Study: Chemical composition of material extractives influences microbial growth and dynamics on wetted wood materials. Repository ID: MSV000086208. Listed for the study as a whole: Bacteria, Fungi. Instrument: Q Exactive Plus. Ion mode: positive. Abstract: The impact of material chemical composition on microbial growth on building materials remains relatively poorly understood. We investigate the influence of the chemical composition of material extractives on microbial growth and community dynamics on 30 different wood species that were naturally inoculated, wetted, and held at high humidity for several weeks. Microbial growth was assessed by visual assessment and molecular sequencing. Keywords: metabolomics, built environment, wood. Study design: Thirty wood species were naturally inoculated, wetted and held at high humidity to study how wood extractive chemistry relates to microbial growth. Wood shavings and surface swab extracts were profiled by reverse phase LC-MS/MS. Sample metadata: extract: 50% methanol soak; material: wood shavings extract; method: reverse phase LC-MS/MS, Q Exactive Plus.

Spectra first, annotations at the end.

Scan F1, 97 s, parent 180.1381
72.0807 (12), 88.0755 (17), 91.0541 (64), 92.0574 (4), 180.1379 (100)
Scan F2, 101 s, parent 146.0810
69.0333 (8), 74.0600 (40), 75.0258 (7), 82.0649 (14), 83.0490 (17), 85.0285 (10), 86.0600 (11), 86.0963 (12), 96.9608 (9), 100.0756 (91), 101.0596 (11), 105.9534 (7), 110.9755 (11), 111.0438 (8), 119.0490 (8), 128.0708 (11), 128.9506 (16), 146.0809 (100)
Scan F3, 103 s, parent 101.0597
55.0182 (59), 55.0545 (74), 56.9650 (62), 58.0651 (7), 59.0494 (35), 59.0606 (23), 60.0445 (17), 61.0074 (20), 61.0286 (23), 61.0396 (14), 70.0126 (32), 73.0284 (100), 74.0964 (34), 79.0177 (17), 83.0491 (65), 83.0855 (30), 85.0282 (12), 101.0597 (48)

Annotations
F1 (180.1381): Ion formula C11H18NO+; adduct and structure open. Likely class: Benzene and substituted derivatives.
F2 (146.0810): Ion formula C6H12NO3+; adduct and structure open.
F3 (101.0597): C5H9O2+; most likely C5H8O2 as [M+H]+. No structure assigned.
Chance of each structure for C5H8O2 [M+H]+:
- 25% Acetylacetone, CC(=O)CC(C)=O
- 11% 4-Oxopentanal, CC(=O)CCC=O
- 7% Glutaraldehyde, O=CCCCC=O
- 6% 5-valerolactone, O=C1CCCCO1
- 51% other
